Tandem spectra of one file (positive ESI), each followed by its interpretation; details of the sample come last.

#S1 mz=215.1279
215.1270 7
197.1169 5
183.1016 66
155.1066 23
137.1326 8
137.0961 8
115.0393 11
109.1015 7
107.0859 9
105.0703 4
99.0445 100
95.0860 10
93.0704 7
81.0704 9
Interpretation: Ion formula C11H19O4+; adduct and structure open. Likely class: Keto acids and derivatives. RT = 9.6 min.
Fragment ions: 215.1270 C11H19O4+ (precursor); 197.1169 C11H17O3+; 183.1016 C10H15O3+; 155.1066 C9H15O2+; 137.1326 C10H17+; 137.0961 C9H13O+; 115.0393 C5H7O3+; 109.1015 C8H13+; 107.0859 C8H11+; 105.0703 C8H9+; 99.0445 C5H7O2+; 95.0860 C7H11+; 93.0704 C7H9+; 81.0704 C6H9+

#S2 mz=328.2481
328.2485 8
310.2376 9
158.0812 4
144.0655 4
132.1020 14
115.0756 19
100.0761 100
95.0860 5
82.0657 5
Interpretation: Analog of 3-hydroxyundecanoyl 2-aminopentanoic acid (CCCCCCCCC(O)CC(=O)NC(CCC)C(=O)O); mass difference +26.0157, +C2H2. Ion C18H34NO4+, neutral C18H33NO4. Treat the relationship as a lead only. RT = 9.4 min.
Fragment ions: 328.2485 C18H34NO4+ (precursor); 310.2376 C18H32NO3+; 144.0655 C6H10NO3+; 100.0761 C5H10NO+; 95.0860 C7H11+; 82.0657 C5H8N+

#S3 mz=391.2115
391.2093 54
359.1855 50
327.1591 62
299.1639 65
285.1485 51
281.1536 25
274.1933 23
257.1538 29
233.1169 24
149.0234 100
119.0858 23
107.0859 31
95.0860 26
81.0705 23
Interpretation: Not annotated. RT = 9.5 min

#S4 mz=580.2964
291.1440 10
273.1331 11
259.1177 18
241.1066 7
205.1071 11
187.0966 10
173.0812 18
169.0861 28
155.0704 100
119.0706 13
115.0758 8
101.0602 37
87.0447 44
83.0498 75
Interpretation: Ion C26H46NO13+, likely [M+NH4]+ of C26H42O13; structure open. RT = 9.6 min.
Fragment ions: 291.1440 C13H23O7+; 273.1331 C13H21O6+; 259.1177 C12H19O6+; 241.1066 C12H17O5+; 205.1071 C9H17O5+; 187.0966 C9H15O4+; 173.0812 C8H13O4+; 169.0861 C9H13O3+; 155.0704 C8H11O3+; 119.0706 C5H11O3+; 115.0758 C6H11O2+; 101.0602 C5H9O2+; 87.0447 C4H7O2+; 83.0498 C5H7O+

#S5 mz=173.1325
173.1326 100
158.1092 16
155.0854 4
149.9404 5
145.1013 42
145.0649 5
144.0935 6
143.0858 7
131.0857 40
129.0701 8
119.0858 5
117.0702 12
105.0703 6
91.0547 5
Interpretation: Ion formula C13H17+; adduct and structure open. RT = 9.5 min.
Fragment ions: 173.1326 C13H17+ (precursor); 158.1092 C12H14+•; 145.1013 C11H13+; 144.0935 C11H12+•; 143.0858 C11H11+; 131.0857 C10H11+; 129.0701 C10H9+; 119.0858 C9H11+; 117.0702 C9H9+; 105.0703 C8H9+; 91.0547 C7H7+

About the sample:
Species named by the depositors: Lingulodinium
MS platform: Q Exactive
Preparation in this study: PPL solid-phase extraction of seawater DOM and sea spray aerosol samples; untargeted LC-MS/MS on a Q Exactive in positive mode.
Study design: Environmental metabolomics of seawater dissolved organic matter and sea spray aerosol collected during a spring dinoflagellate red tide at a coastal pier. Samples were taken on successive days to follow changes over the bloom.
Sample: method: positive mode; setting: coastal pier, red tide bloom; material: seawater dissolved organic matter (PPL extracted)
Study: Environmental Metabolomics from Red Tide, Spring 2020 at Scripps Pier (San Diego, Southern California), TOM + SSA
